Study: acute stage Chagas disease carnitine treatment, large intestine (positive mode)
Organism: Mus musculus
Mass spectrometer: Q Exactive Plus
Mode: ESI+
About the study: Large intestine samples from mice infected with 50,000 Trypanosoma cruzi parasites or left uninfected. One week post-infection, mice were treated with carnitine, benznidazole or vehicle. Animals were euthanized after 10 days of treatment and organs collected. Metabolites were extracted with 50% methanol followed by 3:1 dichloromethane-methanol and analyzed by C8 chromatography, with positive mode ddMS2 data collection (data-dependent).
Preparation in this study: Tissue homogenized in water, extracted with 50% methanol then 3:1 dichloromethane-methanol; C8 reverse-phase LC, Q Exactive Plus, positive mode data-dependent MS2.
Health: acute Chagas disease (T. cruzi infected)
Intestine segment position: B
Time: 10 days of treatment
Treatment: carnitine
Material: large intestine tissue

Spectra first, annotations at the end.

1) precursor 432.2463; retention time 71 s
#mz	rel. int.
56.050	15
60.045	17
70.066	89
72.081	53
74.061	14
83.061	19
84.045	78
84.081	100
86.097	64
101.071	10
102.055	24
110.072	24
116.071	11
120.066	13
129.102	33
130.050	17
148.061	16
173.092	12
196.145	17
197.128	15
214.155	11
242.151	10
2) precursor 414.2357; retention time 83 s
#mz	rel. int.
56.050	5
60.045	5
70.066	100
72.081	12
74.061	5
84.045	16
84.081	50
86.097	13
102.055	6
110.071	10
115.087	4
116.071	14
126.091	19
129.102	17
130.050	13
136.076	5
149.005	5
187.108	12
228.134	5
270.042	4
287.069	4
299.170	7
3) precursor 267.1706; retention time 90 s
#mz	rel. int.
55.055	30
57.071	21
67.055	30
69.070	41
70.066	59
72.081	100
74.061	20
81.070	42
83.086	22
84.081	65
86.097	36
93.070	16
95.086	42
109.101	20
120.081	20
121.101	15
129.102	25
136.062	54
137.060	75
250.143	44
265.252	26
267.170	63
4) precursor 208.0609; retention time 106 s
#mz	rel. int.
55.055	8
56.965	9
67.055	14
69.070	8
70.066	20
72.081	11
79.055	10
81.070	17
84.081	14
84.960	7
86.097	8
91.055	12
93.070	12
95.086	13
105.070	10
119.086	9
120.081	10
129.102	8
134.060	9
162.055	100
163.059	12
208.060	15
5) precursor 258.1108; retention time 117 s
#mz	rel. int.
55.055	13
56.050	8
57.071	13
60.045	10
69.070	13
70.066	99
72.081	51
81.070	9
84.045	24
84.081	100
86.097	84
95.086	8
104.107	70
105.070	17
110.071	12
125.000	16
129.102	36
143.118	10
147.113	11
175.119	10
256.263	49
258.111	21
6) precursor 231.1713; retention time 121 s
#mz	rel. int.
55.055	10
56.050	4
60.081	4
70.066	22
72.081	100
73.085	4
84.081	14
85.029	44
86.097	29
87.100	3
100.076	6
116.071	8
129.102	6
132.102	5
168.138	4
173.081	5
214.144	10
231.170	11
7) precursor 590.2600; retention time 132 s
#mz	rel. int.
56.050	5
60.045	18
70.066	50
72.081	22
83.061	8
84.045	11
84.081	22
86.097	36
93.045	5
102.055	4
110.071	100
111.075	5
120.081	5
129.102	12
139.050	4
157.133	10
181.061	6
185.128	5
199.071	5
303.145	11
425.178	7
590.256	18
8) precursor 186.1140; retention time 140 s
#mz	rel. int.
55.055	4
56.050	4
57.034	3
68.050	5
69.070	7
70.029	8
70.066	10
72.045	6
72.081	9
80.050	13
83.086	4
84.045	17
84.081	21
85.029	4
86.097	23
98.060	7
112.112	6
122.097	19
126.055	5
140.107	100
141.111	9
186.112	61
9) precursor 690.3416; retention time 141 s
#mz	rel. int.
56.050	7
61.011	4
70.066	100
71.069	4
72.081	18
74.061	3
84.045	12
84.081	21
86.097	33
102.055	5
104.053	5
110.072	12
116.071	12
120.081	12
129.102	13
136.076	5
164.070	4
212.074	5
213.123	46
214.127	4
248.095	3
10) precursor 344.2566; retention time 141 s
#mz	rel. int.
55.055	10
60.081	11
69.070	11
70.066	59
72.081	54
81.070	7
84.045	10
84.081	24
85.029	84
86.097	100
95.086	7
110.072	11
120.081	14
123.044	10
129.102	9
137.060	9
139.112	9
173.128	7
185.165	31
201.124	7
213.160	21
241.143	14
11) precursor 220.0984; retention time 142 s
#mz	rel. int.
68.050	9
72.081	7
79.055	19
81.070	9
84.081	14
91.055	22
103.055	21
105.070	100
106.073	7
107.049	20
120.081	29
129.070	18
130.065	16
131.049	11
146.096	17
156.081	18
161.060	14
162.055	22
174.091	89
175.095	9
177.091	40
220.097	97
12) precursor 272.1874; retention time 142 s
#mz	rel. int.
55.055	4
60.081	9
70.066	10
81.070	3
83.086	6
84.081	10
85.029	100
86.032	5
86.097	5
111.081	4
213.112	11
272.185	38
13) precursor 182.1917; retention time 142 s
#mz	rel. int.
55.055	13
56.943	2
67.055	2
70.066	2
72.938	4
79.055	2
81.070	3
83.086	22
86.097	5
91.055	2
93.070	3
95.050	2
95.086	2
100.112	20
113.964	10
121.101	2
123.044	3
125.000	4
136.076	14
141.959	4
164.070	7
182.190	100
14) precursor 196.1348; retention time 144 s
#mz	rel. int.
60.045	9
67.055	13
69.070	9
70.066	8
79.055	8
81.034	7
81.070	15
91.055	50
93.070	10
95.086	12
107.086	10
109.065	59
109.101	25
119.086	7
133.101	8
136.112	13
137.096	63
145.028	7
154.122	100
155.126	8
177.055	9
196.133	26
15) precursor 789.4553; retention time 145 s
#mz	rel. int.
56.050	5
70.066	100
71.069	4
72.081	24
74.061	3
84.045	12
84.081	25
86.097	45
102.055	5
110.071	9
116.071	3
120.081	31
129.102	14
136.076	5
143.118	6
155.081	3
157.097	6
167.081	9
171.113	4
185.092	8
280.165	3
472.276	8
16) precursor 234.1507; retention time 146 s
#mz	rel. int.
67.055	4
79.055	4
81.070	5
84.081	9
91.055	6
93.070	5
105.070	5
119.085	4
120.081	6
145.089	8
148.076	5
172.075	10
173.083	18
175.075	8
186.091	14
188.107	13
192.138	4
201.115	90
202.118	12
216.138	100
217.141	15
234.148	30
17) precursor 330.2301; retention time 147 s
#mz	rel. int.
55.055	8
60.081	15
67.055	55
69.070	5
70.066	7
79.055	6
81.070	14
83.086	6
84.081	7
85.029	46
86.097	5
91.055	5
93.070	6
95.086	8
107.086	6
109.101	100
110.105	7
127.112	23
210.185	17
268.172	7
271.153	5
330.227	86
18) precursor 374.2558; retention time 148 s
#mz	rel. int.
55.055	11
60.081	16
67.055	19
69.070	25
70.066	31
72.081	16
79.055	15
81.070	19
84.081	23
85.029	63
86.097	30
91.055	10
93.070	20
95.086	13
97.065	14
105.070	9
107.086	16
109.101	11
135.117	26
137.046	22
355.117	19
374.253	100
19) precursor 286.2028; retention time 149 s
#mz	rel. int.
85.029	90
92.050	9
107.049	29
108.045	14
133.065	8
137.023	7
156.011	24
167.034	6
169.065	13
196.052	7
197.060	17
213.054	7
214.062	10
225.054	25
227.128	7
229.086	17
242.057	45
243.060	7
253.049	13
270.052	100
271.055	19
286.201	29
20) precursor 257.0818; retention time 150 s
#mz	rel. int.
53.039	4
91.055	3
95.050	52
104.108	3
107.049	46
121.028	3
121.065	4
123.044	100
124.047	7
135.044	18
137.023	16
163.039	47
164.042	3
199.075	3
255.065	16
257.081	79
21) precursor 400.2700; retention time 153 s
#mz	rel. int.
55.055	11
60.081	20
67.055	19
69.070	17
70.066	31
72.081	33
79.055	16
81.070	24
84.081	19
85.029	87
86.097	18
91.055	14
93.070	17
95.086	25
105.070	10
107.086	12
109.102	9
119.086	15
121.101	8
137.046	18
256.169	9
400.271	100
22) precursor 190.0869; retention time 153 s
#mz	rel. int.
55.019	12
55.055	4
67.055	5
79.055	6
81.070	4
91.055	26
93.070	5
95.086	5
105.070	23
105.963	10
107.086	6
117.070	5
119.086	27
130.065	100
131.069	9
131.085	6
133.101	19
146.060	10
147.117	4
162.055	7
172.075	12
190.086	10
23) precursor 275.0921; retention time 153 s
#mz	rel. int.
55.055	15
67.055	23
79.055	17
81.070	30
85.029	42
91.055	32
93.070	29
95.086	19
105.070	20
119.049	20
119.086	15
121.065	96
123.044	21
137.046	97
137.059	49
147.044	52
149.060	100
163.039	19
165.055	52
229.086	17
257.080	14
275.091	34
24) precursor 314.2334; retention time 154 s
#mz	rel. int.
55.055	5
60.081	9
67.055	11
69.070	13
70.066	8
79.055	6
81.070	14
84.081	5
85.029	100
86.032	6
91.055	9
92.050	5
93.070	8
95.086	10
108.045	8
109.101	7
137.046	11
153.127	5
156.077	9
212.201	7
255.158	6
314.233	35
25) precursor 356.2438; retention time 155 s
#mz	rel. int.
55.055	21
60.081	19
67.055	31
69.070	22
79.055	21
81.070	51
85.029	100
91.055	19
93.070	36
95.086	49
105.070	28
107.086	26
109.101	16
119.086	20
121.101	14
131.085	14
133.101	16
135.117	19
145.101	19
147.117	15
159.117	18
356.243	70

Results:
1 (432.2463): Likely formula C18H33N5O7 ([M+H]+, ion C18H34N5O7+).
Possible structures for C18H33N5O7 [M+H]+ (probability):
CC(C)CC(NC(=O)C(N)CCC(N)=O)C(=O)NC(C)C(=O)NC(C(=O)O)C(C)O (in silico) (14%)
CCC(C)C(NC(=O)C(N)CCC(N)=O)C(=O)NC(C)C(=O)NC(C(=O)O)C(C)O (in silico) (4%)
other (82%)
Fragment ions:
56.050 C3H6N+
60.045 C2H6NO+
70.066 C4H8N+
72.081 C4H10N+
74.061 C3H8NO+
83.061 C4H7N2+
84.045 C4H6NO+
84.081 C5H10N+
86.097 C5H12N+
101.071 C4H9N2O+
102.055 C4H8NO2+
110.072 C5H8N3+
116.071 C5H10NO2+
120.066 C4H10NO3+
129.102 C6H13N2O+
130.050 C5H8NO3+
148.061 C5H10NO4+
173.092 C7H13N2O3+
196.145 C10H18N3O+
197.128 C10H17N2O2+
214.155 C10H20N3O2+
242.151 C11H20N3O3+
2 (414.2357): Likely formula C18H31N5O6 ([M+H]+, ion C18H32N5O6+).
Fragment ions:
56.050 C3H6N+
60.045 C2H6NO+
70.066 C4H8N+
72.081 C4H10N+
74.061 C3H8NO+
84.045 C4H6NO+
84.081 C5H10N+
86.097 C5H12N+
102.055 C4H8NO2+
110.071 C5H8N3+
115.087 C5H11N2O+
116.071 C5H10NO2+
126.091 C7H12NO+
129.102 C6H13N2O+
130.050 C5H8NO3+
136.076 C8H10NO+
187.108 C8H15N2O3+
228.134 C10H18N3O3+
3 (267.1706): Likely formula C14H22N2O3 ([M+H]+, ion C14H23N2O3+).
Possible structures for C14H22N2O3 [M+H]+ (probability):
COc1cc(CCC(=O)NCCCCN)ccc1O (50%)
other (50%)
Fragment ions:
55.055 C4H7+
57.071 C4H9+
67.055 C5H7+
69.070 C5H9+
70.066 C4H8N+
72.081 C4H10N+
74.061 C3H8NO+
81.070 C6H9+
83.086 C6H11+
84.081 C5H10N+
86.097 C5H12N+
93.070 C7H9+
95.086 C7H11+
109.101 C8H13+
120.081 C8H10N+
121.101 C9H13+
129.102 C6H13N2O+
137.060 C8H9O2+
250.143 C14H20NO3+ (loss of NH3)
267.170 C14H23N2O3+ precursor
4 (208.0609): Likely formula C10H9NO4 ([M+H]+, ion C10H10NO4+).
Possible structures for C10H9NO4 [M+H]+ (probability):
2-(6-hydroxy-2-oxo-1,3-dihydroindol-3-yl)acetic acid, O=C(O)CC1C(=O)Nc2cc(O)ccc21 (23%)
2-(5-hydroxy-2-oxo-1,3-dihydroindol-3-yl)acetic acid, O=C(O)CC1C(=O)Nc2ccc(O)cc21 (in silico) (8%)
other (69%)
Fragment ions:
55.055 C4H7+
67.055 C5H7+
79.055 C6H7+
91.055 C7H7+
93.070 C7H9+
105.070 C8H9+
120.081 C8H10N+ (loss of C2O4)
134.060 C8H8NO+ (loss of C2H2O3)
162.055 C9H8NO2+ (loss of CH2O2)
208.060 C10H10NO4+ precursor
5 (258.1108): Composition C8H21NO6P+; not identified further.
Fragment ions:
55.055 C4H7+
56.050 C3H6N+
57.071 C4H9+
60.045 C2H6NO+
69.070 C5H9+
70.066 C4H8N+
72.081 C4H10N+
81.070 C6H9+
84.045 C4H6NO+
84.081 C5H10N+
86.097 C5H12N+
95.086 C7H11+
104.107 C5H14NO+
105.070 C8H9+
125.000 C2H6O4P+
258.111 C8H21NO6P+ precursor
6 (231.1713): Tentative composition C11H23N2O3+.
Fragment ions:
55.055 C4H7+
70.066 C4H8N+
72.081 C4H10N+
84.081 C5H10N+
85.029 C4H5O2+
86.097 C5H12N+
100.076 C5H10NO+
116.071 C5H10NO2+
129.102 C6H13N2O+
132.102 C6H14NO2+ (loss of C5H9NO)
168.138 C10H18NO+ (loss of CH5NO2)
214.144 C11H20NO3+ (loss of NH3)
231.170 C11H23N2O3+ precursor
7 (590.2600): Likely formula C26H35N7O9 ([M+H]+, ion C26H36N7O9+).
Possible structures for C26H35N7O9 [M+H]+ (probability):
CC(NC(=O)C(NC(=O)C(N)CC(=O)O)C(C)O)C(=O)NC(Cc1cnc[nH]1)C(=O)NC(Cc1ccccc1)C(=O)O (in silico) (4%)
CC(NC(=O)C(CCC(=O)O)NC(=O)C(N)CO)C(=O)NC(Cc1cnc[nH]1)C(=O)NC(Cc1ccccc1)C(=O)O (in silico) (3%)
CC(NC(=O)C(CO)NC(=O)C(N)CCC(=O)O)C(=O)NC(Cc1cnc[nH]1)C(=O)NC(Cc1ccccc1)C(=O)O (in silico) (3%)
other (90%)
Fragment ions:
56.050 C3H6N+
60.045 C2H6NO+
70.066 C4H8N+
72.081 C4H10N+
83.061 C4H7N2+
84.045 C4H6NO+
84.081 C5H10N+
86.097 C5H12N+
93.045 C5H5N2+
102.055 C4H8NO2+
110.071 C5H8N3+
120.081 C8H10N+
129.102 C6H13N2O+
139.050 C6H7N2O2+
157.133 C8H17N2O+
181.061 C8H9N2O3+
185.128 C9H17N2O2+
199.071 C8H11N2O4+
425.178 C17H25N6O7+
590.256 C26H36N7O9+ precursor
8 (186.1140): Composition C9H16NO3+; not identified further.
Fragment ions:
68.050 C4H6N+
69.070 C5H9+
70.029 C3H4NO+
70.066 C4H8N+
72.045 C3H6NO+
72.081 C4H10N+
80.050 C5H6N+
84.045 C4H6NO+
84.081 C5H10N+
86.097 C5H12N+
98.060 C5H8NO+ (loss of C4H8O2)
112.112 C7H14N+ (loss of C2H2O3)
122.097 C8H12N+ (loss of CH2O2 + H2O)
126.055 C6H8NO2+ (loss of C3H8O)
140.107 C8H14NO+ (loss of CH2O2)
186.112 C9H16NO3+ precursor
9 (690.3416): Composition C30H52N5O11S+; not identified further.
Fragment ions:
56.050 C3H6N+
70.066 C4H8N+
72.081 C4H10N+
84.045 C4H6NO+
84.081 C5H10N+
86.097 C5H12N+
102.055 C4H8NO2+
104.053 C4H10NS+
110.072 C5H8N3+
116.071 C5H10NO2+
120.081 C8H10N+
129.102 C6H13N2O+
136.076 C8H10NO+
164.070 C9H10NO2+
212.074 C10H14NO2S+
213.123 C10H17N2O3+
10 (344.2566): Likely formula C17H33N3O4 ([M+H]+, ion C17H34N3O4+).
Fragment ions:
55.055 C4H7+
60.081 C3H10N+
69.070 C5H9+
70.066 C4H8N+
72.081 C4H10N+
81.070 C6H9+
84.045 C4H6NO+
84.081 C5H10N+
85.029 C4H5O2+
86.097 C5H12N+
95.086 C7H11+
110.072 C5H8N3+
120.081 C8H10N+
123.044 C7H7O2+
129.102 C6H13N2O+
137.060 C8H9O2+
139.112 C9H15O+
173.128 C8H17N2O2+
185.165 C10H21N2O+
201.124 C9H17N2O3+
213.160 C11H21N2O2+
11 (220.0984): Composition C12H14NO3+; not identified further. Class: Carboxylic acids and derivatives.
Fragment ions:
68.050 C4H6N+
72.081 C4H10N+
79.055 C6H7+
81.070 C6H9+
84.081 C5H10N+
91.055 C7H7+
103.055 C8H7+
105.070 C8H9+
107.049 C7H7O+
120.081 C8H10N+
129.070 C10H9+ (loss of C2H5NO3)
130.065 C9H8N+ (loss of C3H6O3)
131.049 C9H7O+ (loss of C3H7NO2)
146.096 C10H12N+ (loss of C2H2O3)
156.081 C11H10N+ (loss of CH2O2 + H2O)
161.060 C10H9O2+ (loss of C2H5NO)
162.055 C9H8NO2+ (loss of C3H6O)
174.091 C11H12NO+ (loss of CH2O2)
177.091 C11H13O2+ (loss of HNCO)
220.097 C12H14NO3+ precursor
12 (272.1874): Level 3: CAR 7:1 | C14H25NO4 | [M+H]+.
Fragment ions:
55.055 C4H7+
60.081 C3H10N+
70.066 C4H8N+
83.086 C6H11+
84.081 C5H10N+
85.029 C4H5O2+
86.097 C5H12N+
111.081 C7H11O+
213.112 C11H17O4+ (loss of C3H9N)
272.185 C14H26NO4+ precursor
13 (182.1917): Composition C12H24N+; not identified further. Class: Organonitrogen compounds.
Fragment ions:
55.055 C4H7+
67.055 C5H7+
70.066 C4H8N+
79.055 C6H7+
81.070 C6H9+
83.086 C6H11+ (loss of C6H13N)
86.097 C5H12N+ (loss of C7H12)
93.070 C7H9+ (loss of C5H15N)
95.086 C7H11+ (loss of C5H13N)
100.112 C6H14N+ (loss of C6H10)
182.190 C12H24N+ precursor
14 (196.1348): Composition C11H18NO2+; not identified further.
Fragment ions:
60.045 C2H6NO+
67.055 C5H7+
69.070 C5H9+
70.066 C4H8N+
79.055 C6H7+
81.034 C5H5O+
81.070 C6H9+
91.055 C7H7+
93.070 C7H9+
95.086 C7H11+
107.086 C8H11+ (loss of C3H7NO2)
109.065 C7H9O+ (loss of C4H9NO)
109.101 C8H13+ (loss of C3H5NO2)
119.086 C9H11+ (loss of C2H7NO2)
133.101 C10H13+ (loss of CH5NO2)
136.112 C9H14N+ (loss of C2H4O2)
137.096 C9H13O+ (loss of C2H5NO)
154.122 C9H16NO+ (loss of C2H2O)
196.133 C11H18NO2+ precursor
15 (789.4553): Likely formula C38H60N8O10 ([M+H]+, ion C38H61N8O10+). Class: Polypeptides.
Fragment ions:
56.050 C3H6N+
70.066 C4H8N+
72.081 C4H10N+
84.045 C4H6NO+
84.081 C5H10N+
86.097 C5H12N+
102.055 C4H8NO2+
110.071 C5H8N3+
120.081 C8H10N+
129.102 C6H13N2O+
136.076 C8H10NO+
143.118 C7H15N2O+
157.097 C7H13N2O2+
167.081 C8H11N2O2+
185.092 C8H13N2O3+
16 (234.1507): Composition C14H20NO2+; not identified further.
Fragment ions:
81.070 C6H9+
84.081 C5H10N+
91.055 C7H7+
93.070 C7H9+
105.070 C8H9+
120.081 C8H10N+
148.076 C9H10NO+ (loss of C5H10O)
172.075 C11H10NO+ (loss of C3H10O)
173.083 C11H11NO+•
175.075 C11H11O2+ (loss of C3H9N)
186.091 C12H12NO+ (loss of C2H8O)
188.107 C12H14NO+ (loss of C2H6O)
192.138 C12H18NO+ (loss of C2H2O)
201.115 C13H15NO+•
216.138 C14H18NO+ (loss of H2O)
234.148 C14H20NO2+ precursor
17 (330.2301): Composition C17H32NO5+; not identified further.
Fragment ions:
55.055 C4H7+
60.081 C3H10N+
67.055 C5H7+
69.070 C5H9+
70.066 C4H8N+
79.055 C6H7+
81.070 C6H9+
83.086 C6H11+
84.081 C5H10N+
85.029 C4H5O2+
86.097 C5H12N+
91.055 C7H7+
93.070 C7H9+
95.086 C7H11+
107.086 C8H11+
109.101 C8H13+
127.112 C8H15O+
210.185 C13H24NO+
271.153 C14H23O5+ (loss of C3H9N)
330.227 C17H32NO5+ precursor
18 (374.2558): Fragments are those of a acylcarnitine. Mass fits CAR 12:1;O2, C19H35NO6, as [M+H]+. Only the carbons, unsaturation and extra oxygens of the chain are known.
Fragment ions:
55.055 C4H7+
60.081 C3H10N+
67.055 C5H7+
69.070 C5H9+
70.066 C4H8N+
72.081 C4H10N+
79.055 C6H7+
81.070 C6H9+
84.081 C5H10N+
85.029 C4H5O2+
86.097 C5H12N+
91.055 C7H7+
93.070 C7H9+
95.086 C7H11+
97.065 C6H9O+
105.070 C8H9+
107.086 C8H11+
109.101 C8H13+
135.117 C10H15+
374.253 C19H36NO6+ precursor
19 (286.2028): [M+H]+ of CAR 8:1, C15H27NO4 (rule-based lipid annotation).
Fragment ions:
85.029 C4H5O2+
92.050 C6H6N+
107.049 C7H7O+
108.045 C6H6NO+
133.065 C9H9O+
137.023 C7H5O3+
227.128 C12H19O4+ (loss of C3H9N)
286.201 C15H28NO4+ precursor
20 (257.0818): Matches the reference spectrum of Dihydrodaidzein. Formula C15H12O4, ion [M+H]+, structure O=C1c2ccc(O)cc2OCC1c1ccc(O)cc1. (Isoflavonoids).
Fragment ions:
91.055 C7H7+ benzyl/tropylium
95.050 C6H7O+ (*c1ccc(O)cc1)
107.049 C7H7O+
121.028 C7H5O2+
121.065 C8H9O+
123.044 C7H7O2+
135.044 C8H7O2+
137.023 C7H5O3+
163.039 C9H7O3+ (*C1COc2cc(O)ccc2C1=O)
257.081 C15H13O4+ precursor
21 (400.2700): Fragments are those of a acylcarnitine. Mass fits CAR 14:2;O2, C21H37NO6, as [M+H]+.
Fragment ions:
55.055 C4H7+
60.081 C3H10N+
67.055 C5H7+
69.070 C5H9+
70.066 C4H8N+
72.081 C4H10N+
79.055 C6H7+
81.070 C6H9+
84.081 C5H10N+
85.029 C4H5O2+
86.097 C5H12N+
91.055 C7H7+
93.070 C7H9+
95.086 C7H11+
105.070 C8H9+
107.086 C8H11+
109.102 C8H13+
119.086 C9H11+
121.101 C9H13+
400.271 C21H38NO6+ precursor
22 (190.0869): Composition C11H12NO2+; not identified further.
Fragment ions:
55.019 C3H3O+
67.055 C5H7+
79.055 C6H7+
81.070 C6H9+
91.055 C7H7+ (loss of C4H5NO2)
93.070 C7H9+ (loss of C4H3NO2)
105.070 C8H9+ (loss of C3H3NO2)
107.086 C8H11+ (loss of C3HNO2)
117.070 C9H9+ (loss of C2H3NO2)
119.086 C9H11+ (loss of C2HNO2)
130.065 C9H8N+ (loss of C2H4O2)
131.085 C10H11+ (loss of CHNO2)
146.060 C9H8NO+ (loss of C2H4O)
162.055 C9H8NO2+ (loss of C2H4)
172.075 C11H10NO+ (loss of H2O)
190.086 C11H12NO2+ precursor
23 (275.0921): Formula only (level 4): C15H14O5, [M+H]+.
Fragment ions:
55.055 C4H7+
67.055 C5H7+
79.055 C6H7+
81.070 C6H9+
85.029 C4H5O2+
91.055 C7H7+
93.070 C7H9+
95.086 C7H11+
105.070 C8H9+
119.049 C8H7O+
119.086 C9H11+
121.065 C8H9O+
123.044 C7H7O2+
137.046 C4H9O5+
137.059 C8H9O2+
147.044 C9H7O2+
149.060 C9H9O2+
163.039 C9H7O3+
165.055 C9H9O3+
229.086 C14H13O3+ (loss of CH2O2)
257.080 C15H13O4+ (loss of H2O)
275.091 C15H15O5+ precursor
24 (314.2334): [M+H]+ of CAR 10:1, C17H31NO4 (rule-based lipid annotation).
Fragment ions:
55.055 C4H7+
60.081 C3H10N+
67.055 C5H7+
69.070 C5H9+
70.066 C4H8N+
79.055 C6H7+
81.070 C6H9+
84.081 C5H10N+
85.029 C4H5O2+
91.055 C7H7+
92.050 C6H6N+
93.070 C7H9+
95.086 C7H11+
108.045 C6H6NO+
109.101 C8H13+
153.127 C10H17O+
212.201 C13H26NO+
314.233 C17H32NO4+ precursor
25 (356.2438): CAR 12:2;O, C19H33NO5, [M+H]+; acylcarnitine by its class-specific fragments.
Fragment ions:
55.055 C4H7+
60.081 C3H10N+
67.055 C5H7+
69.070 C5H9+
79.055 C6H7+
81.070 C6H9+
85.029 C4H5O2+
91.055 C7H7+
93.070 C7H9+
95.086 C7H11+
105.070 C8H9+
107.086 C8H11+
109.101 C8H13+
119.086 C9H11+
121.101 C9H13+
131.085 C10H11+
133.101 C10H13+
135.117 C10H15+
145.101 C11H13+
147.117 C11H15+
159.117 C12H15+
356.243 C19H34NO5+ precursor
